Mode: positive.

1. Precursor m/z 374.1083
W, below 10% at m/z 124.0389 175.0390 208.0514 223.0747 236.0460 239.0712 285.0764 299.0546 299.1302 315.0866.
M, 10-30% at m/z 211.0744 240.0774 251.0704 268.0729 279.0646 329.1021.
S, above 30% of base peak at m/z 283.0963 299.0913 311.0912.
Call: Not annotated. Retention time: 4.1 min.

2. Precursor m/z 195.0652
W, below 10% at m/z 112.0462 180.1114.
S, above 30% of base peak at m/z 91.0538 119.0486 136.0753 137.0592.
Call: Composition C10H11O4+; not identified further. Retention time: 4.1 min.
Annotated peaks: 91.0538 C7H7+; 119.0486 C8H7O+ (C2H4O3 lost); 137.0592 C8H9O2+ (C2H2O2 lost)

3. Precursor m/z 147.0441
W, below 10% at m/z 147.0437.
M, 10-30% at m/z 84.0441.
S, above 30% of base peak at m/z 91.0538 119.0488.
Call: Composition C9H7O2+; not identified further. Retention time: 4.6 min.
Annotated peaks: 91.0538 C7H7+ (C2O2 lost); 119.0488 C8H7O+ (CO lost); 147.0437 C9H7O2+ precursor

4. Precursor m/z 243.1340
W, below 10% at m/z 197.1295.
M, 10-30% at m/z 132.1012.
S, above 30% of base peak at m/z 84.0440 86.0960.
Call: Composition C11H19N2O4+; not identified further. Likely class: Carboxylic acids and derivatives. Retention time: 4.6 min.
Annotated peaks: 84.0440 C4H6NO+; 86.0960 C5H12N+; 132.1012 C6H14NO2+

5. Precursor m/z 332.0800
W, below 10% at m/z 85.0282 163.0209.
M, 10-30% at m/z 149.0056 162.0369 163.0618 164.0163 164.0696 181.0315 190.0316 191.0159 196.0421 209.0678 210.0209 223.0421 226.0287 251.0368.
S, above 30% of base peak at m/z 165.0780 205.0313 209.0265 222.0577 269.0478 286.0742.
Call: C13H18NO7S+; most likely C13H17NO7S as [M+H]+. No structure assigned. Likely class: Carboxylic acids and derivatives. Retention time: 4.6 min.
Structure candidates for C13H17NO7S [M+H]+, most likely first: COc1cc(CC(N)C(=O)O)cc(SCC(O)C(=O)O)c1O (in silico) (0.12); COc1c(O)cc(CC(N)C(=O)O)cc1SCC(O)C(=O)O (in silico) (0.06); other (0.82)
Annotated peaks: 85.0282 C4H5O2+; 149.0056 C8H5OS+; 162.0369 C9H8NS+; 163.0209 C9H7OS+; 163.0618 C9H9NO2+•; 164.0163 C8H6NOS+; 164.0696 C9H10NO2+; 165.0780 C9H11NO2+•; 181.0315 C9H9O2S+; 190.0316 C10H8NOS+; 191.0159 C10H7O2S+; 196.0421 C9H10NO2S+; 205.0313 C11H9O2S+; 209.0265 C10H9O3S+; 209.0678 C10H11NO4+•; 210.0209 C9H8NO3S+; 222.0577 C11H12NO2S+; 223.0421 C11H11O3S+; 226.0287 C10H10O4S+•; 251.0368 C12H11O4S+ (CH7NO3 lost); 269.0478 C12H13O5S+ (CH5NO2 lost); 286.0742 C12H16NO5S+ (CH2O2 lost)

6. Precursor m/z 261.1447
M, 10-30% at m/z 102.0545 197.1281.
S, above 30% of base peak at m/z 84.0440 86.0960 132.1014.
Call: C11H21N2O5+; most likely C11H20N2O5 as [M+H]+. No structure assigned. Retention time: 4.6 min.
Structure candidates for C11H20N2O5 [M+H]+, most likely first: Glu-Leu, CC(C)CC(NC(=O)C(N)CCC(=O)O)C(=O)O (0.50); glutamylisoleucine, CCC(C)C(NC(=O)C(N)CCC(=O)O)C(=O)O (0.04); other (0.46)
Annotated peaks: 84.0440 C4H6NO+; 86.0960 C5H12N+; 102.0545 C4H8NO2+; 132.1014 C6H14NO2+; 197.1281 C10H17N2O2+ (CH2O2 + H2O lost)

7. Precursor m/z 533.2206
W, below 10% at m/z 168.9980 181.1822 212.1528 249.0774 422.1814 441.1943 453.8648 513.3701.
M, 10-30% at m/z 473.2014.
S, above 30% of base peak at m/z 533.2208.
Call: Unknown. Retention time: 4.9 min.

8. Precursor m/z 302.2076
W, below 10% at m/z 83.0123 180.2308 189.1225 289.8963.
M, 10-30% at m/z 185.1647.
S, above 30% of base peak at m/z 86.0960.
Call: C14H28N3O4+; most likely C14H27N3O4 as [M+H]+. No structure assigned. Likely class: Polypeptides. Retention time: 5.0 min.
Annotated peaks: 83.0123 C4H3O2+; 86.0960 C5H12N+; 185.1647 C10H21N2O+; 189.1225 C8H17N2O3+

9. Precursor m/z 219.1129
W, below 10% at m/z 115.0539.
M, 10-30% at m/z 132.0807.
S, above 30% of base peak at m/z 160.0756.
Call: C12H14N2O2, seen as [M+H]+. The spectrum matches N-Acetylserotonin, CC(=O)NCCc1c[nH]c2ccc(O)cc12 (MSI level 2). Retention time: 5.2 min.
Annotated peaks: 115.0539 C9H7+; 132.0807 C9H10N+ (C3H5NO2 lost); 160.0756 C10H10NO+ (C2H5NO lost)

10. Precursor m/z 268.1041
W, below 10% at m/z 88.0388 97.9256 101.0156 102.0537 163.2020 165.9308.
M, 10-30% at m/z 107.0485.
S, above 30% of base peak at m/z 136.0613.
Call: C10H14N5O4+; most likely C10H13N5O4 as [M+H]+. No structure assigned. Retention time: 5.2 min.
Structure candidates for C10H13N5O4 [M+H]+, most likely first: 2-(hydroxymethyl)-5-(2-imino-1H-purin-9-yl)oxolane-3,4-diol, N=c1nc2c(c[nH]1)ncn2C1OC(CO)C(O)C1O (0.13); Adenosine, Nc1ncnc2c1ncn2C1OC(CO)C(O)C1O (0.06); 2-(6-aminopurin-9-yl)oxane-3,4,5-triol, Nc1ncnc2c1ncn2C1OCC(O)C(O)C1O (0.03); other (0.78)
Annotated peaks: 88.0388 C3H6NO2+; 102.0537 C4H8NO2+; 107.0485 C7H7O+; 136.0613 C5H6N5+

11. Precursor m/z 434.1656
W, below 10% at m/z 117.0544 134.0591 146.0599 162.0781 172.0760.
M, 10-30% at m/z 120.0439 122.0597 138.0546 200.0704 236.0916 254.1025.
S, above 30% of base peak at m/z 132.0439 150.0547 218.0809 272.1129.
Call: C18H28NO11+; most likely C18H27NO11 as [M+H]+. No structure assigned. Retention time: 5.2 min.
Structure candidates for C18H27NO11 [M+H]+, most likely first: O=C(O)c1ccccc1NCC(O)C(OC1OC(CO)C(O)C(O)C1O)C(O)CO (in silico) (0.11); O=C(O)c1ccccc1NCC(O)C(O)C(O)COC1OC(CO)C(O)C(O)C1O (in silico) (0.06); O=C(O)c1ccccc1NCC(O)C(O)C(CO)OC1OC(CO)C(O)C(O)C1O (in silico) (0.03); other (0.80)
Annotated peaks: 117.0544 C5H9O3+; 120.0439 C7H6NO+; 122.0597 C7H8NO+; 132.0439 C8H6NO+; 134.0591 C8H8NO+; 138.0546 C7H8NO2+; 146.0599 C9H8NO+; 150.0547 C8H8NO2+; 172.0760 C11H10NO+; 200.0704 C12H10NO2+; 218.0809 C12H12NO3+; 236.0916 C12H14NO4+; 272.1129 C12H18NO6+

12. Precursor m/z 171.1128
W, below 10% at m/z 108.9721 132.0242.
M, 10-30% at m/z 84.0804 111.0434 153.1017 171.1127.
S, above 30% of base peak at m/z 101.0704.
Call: Composition C8H15N2O2+; not identified further. Retention time: 5.3 min.
Annotated peaks: 84.0804 C5H10N+ (C3H5NO2 lost); 101.0704 C4H9N2O+ (C4H6O lost); 111.0434 C6H7O2+ (C2H8N2 lost); 153.1017 C8H13N2O+ (H2O lost); 171.1127 C8H15N2O2+ precursor

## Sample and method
MS platform: Orbitrap Fusion
Preparation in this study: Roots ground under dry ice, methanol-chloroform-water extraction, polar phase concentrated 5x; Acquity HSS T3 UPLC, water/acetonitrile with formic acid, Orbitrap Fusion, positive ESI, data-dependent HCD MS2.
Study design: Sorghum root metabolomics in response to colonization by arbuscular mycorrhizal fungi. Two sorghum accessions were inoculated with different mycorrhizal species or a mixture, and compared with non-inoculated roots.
Sample metadata: method: HSS T3 reversed-phase LC, positive ESI, Orbitrap Fusion; run type: pooled QC
Project: Sorghum Root Metabolomics
